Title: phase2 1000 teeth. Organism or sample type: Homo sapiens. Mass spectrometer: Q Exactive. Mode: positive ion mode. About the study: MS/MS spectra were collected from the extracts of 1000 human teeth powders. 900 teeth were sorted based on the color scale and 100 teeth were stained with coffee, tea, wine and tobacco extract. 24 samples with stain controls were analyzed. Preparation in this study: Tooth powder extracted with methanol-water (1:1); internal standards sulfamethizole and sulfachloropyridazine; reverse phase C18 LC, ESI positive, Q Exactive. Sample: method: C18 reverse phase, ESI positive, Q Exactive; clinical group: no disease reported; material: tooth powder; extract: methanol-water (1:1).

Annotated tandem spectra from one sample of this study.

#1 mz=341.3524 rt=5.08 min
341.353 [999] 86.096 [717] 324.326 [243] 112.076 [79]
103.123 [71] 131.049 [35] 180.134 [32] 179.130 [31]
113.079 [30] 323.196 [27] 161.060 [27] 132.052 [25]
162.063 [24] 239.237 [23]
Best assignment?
C21H45N2O+; most likely C21H44N2O as [M+H]+. No structure assigned.
Possible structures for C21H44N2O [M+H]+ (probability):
0.11 N-(5-aminopentyl)hexadecanamide, CCCCCCCCCCCCCCCC(=O)NCCCCCN (in silico)
0.89 not listed
Peak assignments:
341.353 precursor
324.326 C21H42NO+ (NH3 lost)
112.076 C6H10NO+
103.123 C5H15N2+
86.096 C5H12N+

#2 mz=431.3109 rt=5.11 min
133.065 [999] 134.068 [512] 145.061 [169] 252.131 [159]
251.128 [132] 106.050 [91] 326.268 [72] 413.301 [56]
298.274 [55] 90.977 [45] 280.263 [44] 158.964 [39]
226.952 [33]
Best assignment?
C22H43N2O6+; most likely C22H42N2O6 as [M+H]+. No structure assigned. Likely class: Carboxylic acids and derivatives.
Possible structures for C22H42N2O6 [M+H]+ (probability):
0.18 N-3-hydroxy-13-methyl-hexadecanoyl glycyl-serine, CC(C)CCCCCCCCCCCC(O)CC(=O)NCC(=O)NC(CO)C(=O)O
0.06 CCCCCCCCCCCCCCC(O)CC(=O)NCC(=O)NC(CO)C(=O)O (in silico)
0.76 not listed
Peak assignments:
413.301 C22H41N2O5+ (H2O lost)
326.268 C19H36NO3+
298.274 C18H36NO2+
280.263 C18H34NO+
145.061 C5H9N2O3+
133.065 C9H9O+
106.050 C3H8NO3+

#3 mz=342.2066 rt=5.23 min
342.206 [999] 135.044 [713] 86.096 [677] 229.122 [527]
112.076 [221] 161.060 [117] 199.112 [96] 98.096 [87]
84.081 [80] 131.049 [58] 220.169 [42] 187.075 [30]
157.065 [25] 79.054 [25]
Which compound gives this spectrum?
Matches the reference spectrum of Pipernonaline. Formula C21H27NO3, ion [M+H]+, structure C(=CCCCCC=CC(=O)N1CCCCC1)c1ccc2c(c1)OCO2. A positional isomer or stereoisomer could give the same spectrum.
Peak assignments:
342.206 precursor
229.122 C15H17O2+ (*C=CCCCCC=Cc1ccc2c(c1)OCO2)
220.169 C14H22NO+ (*C=CCCCCC=CC(=O)N1CCCCC1)
199.112 C14H15O+
187.075 C12H11O2+
161.060 C10H9O2+ (*CC=Cc1ccc2c(c1)OCO2)
157.065 C11H9O+
135.044 C8H7O2+
131.049 C9H7O+
112.076 C6H10NO+ (*C(=O)N1CCCCC1)
98.096 C6H12N+
86.096 C5H12N+ (*N1CCCCC1)
84.081 C5H10N+ tetrahydropyridinium (piperidine type)
79.054 C6H7+

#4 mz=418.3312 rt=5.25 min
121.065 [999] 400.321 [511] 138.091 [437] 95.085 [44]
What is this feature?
C26H44NO3+; most likely C26H43NO3 as [M+H]+. No structure assigned. Likely class: Phenols.
Peak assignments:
400.321 C26H42NO2+ (H2O lost)
138.091 C8H12NO+
121.065 C8H9O+
95.085 C7H11+

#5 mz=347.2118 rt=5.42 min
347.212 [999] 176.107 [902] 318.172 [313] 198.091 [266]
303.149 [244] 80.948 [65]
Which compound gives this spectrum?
C23H27N2O+; most likely C23H26N2O as [M+H]+. No structure assigned.
Peak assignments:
347.212 precursor
318.172 C21H22N2O+•
303.149 C20H19N2O+ (C3H8 lost)
198.091 C13H12NO+
176.107 C11H14NO+

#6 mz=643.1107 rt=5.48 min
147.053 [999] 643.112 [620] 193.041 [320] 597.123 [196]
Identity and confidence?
Unknown.

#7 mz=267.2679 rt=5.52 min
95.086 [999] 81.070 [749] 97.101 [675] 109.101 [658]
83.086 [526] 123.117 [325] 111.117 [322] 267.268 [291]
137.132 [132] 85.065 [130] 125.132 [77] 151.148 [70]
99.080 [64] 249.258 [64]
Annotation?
The ion is C18H35O+.
Peak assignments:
267.268 precursor
249.258 C18H33+ (H2O lost)
151.148 C11H19+
137.132 C10H17+
125.132 C9H17+
123.117 C9H15+
111.117 C8H15+
109.101 C8H13+
99.080 C6H11O+
97.101 C7H13+
95.086 C7H11+
85.065 C5H9O+
83.086 C6H11+
81.070 C6H9+

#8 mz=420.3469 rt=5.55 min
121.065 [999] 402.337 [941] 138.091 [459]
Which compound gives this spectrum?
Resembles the [M+H]+ spectrum of 3-hydroxyhexadecanoyl tyramine (CCCCCCCCCCCCCC(O)CC(=O)NCCc1ccc(O)cc1, m/z 392.3159); the precursor differs by +C2H4. 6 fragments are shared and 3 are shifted. Likely C26H45NO3, observed as [M+H]+. Likely change: C2H4 more (chain two carbons longer, or two methyls).
Peak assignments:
402.337 C26H44NO2+ (H2O lost)
138.091 C8H12NO+
121.065 C8H9O+

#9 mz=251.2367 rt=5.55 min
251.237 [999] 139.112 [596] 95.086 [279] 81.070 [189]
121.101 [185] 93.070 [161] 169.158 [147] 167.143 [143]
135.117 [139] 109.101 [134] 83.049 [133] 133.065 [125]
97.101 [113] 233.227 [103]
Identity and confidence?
The ion is C17H31O+.
Peak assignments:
251.237 precursor
233.227 C17H29+ (H2O lost)
169.158 C11H21O+ (C6H10 lost)
167.143 C11H19O+ (C6H12 lost)
139.112 C9H15O+
135.117 C10H15+
121.101 C9H13+
109.101 C8H13+
97.101 C7H13+
95.086 C7H11+
93.070 C7H9+
83.049 C5H7O+
81.070 C6H9+

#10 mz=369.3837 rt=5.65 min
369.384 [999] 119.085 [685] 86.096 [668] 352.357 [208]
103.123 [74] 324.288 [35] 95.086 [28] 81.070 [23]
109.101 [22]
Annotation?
C23H49N2O+; most likely C23H48N2O as [M+H]+. No structure assigned. Likely class: Fatty Acyls.
Peak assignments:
369.384 precursor
352.357 C23H46NO+ (NH3 lost)
119.085 C9H11+
103.123 C5H15N2+
95.086 C7H11+
86.096 C5H12N+

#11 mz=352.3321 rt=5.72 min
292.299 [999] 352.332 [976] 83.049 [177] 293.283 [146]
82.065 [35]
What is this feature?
The ion is C21H42N3O+.
Peak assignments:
352.332 precursor
293.283 C20H37O+ (CH5N3 lost)
292.299 C20H38N+ (CH4N2O lost)
83.049 C5H7O+

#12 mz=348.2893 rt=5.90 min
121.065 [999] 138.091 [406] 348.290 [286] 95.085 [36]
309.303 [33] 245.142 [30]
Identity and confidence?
The ion is C22H38NO2+.
Peak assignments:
348.290 precursor
138.091 C8H12NO+
121.065 C8H9O+

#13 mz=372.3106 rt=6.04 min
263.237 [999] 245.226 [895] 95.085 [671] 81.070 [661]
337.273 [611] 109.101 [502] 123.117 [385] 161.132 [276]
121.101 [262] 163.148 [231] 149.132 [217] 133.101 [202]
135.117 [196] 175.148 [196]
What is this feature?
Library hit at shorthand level: MG 18:2 | C21H38O4 | [M+NH4]+. Double-bond position and branching are not determined.
Peak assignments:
337.273 C21H37O3+ (H2O + NH3 lost)
263.237 C18H31O+
245.226 C18H29+
175.148 C13H19+
163.148 C12H19+
161.132 C12H17+
149.132 C11H17+
135.117 C10H15+
133.101 C10H13+
123.117 C9H15+
121.101 C9H13+
109.101 C8H13+
95.085 C7H11+
81.070 C6H9+

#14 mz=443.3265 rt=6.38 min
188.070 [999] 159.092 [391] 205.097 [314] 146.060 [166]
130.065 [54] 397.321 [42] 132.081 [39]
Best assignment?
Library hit: C16:0 N-Acyl Tryptophan; C27H42N2O3; [M+H]+; CCCCCCCCCCCCCCCC(=O)NC(Cc1c[nH]c2ccccc12)C(=O)O. The spectrum does not place double bonds or branches.
Peak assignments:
397.321 C26H41N2O+ (CH2O2 lost)
205.097 C11H13N2O2+
188.070 C11H10NO2+
159.092 C10H11N2+
146.060 C9H8NO+
132.081 C9H10N+
130.065 C9H8N+

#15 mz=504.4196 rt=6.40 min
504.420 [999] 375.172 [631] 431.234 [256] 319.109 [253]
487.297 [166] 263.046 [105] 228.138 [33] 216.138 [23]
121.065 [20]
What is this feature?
No annotation.

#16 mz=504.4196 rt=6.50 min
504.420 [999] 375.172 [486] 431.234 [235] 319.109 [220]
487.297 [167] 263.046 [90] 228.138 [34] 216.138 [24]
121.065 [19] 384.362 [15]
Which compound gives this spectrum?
Unknown.

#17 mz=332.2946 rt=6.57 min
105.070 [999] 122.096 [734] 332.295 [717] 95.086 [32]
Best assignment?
C22H38NO+; most likely C22H37NO as [M+H]+. No structure assigned.
Possible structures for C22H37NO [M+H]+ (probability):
0.30 phenylethylamide 331, CCCCCCCCCCCCCC(=O)NCCc1ccccc1
0.70 not listed
Peak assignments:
332.295 precursor
122.096 C8H12N+
105.070 C8H9+

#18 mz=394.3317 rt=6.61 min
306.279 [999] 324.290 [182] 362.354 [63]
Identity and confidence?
The ion is C24H44NO3+.
Peak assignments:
324.290 C20H38NO2+ (C4H6O lost)
306.279 C20H36NO+ (C4H8O2 lost)

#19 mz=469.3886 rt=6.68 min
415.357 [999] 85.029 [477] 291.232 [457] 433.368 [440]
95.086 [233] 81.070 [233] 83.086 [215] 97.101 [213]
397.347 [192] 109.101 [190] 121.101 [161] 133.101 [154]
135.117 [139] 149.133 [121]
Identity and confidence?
Ion formula probably C28H53O5+.
Peak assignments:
433.368 C28H49O3+ (2 H2O lost)
415.357 C28H47O2+ (3 H2O lost)
397.347 C28H45O+ (H8O4 lost)
149.133 C11H17+
135.117 C10H15+
133.101 C10H13+
121.101 C9H13+
109.101 C8H13+
97.101 C7H13+
95.086 C7H11+
85.029 C4H5O2+
83.086 C6H11+
81.070 C6H9+

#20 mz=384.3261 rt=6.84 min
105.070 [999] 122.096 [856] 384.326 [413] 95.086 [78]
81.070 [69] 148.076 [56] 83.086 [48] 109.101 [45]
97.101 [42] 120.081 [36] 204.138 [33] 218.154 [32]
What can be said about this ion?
C26H42NO+; most likely C26H41NO as [M+H]+. No structure assigned.
Peak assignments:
384.326 precursor
148.076 C9H10NO+
122.096 C8H12N+
109.101 C8H13+
105.070 C8H9+
97.101 C7H13+
95.086 C7H11+
83.086 C6H11+
81.070 C6H9+
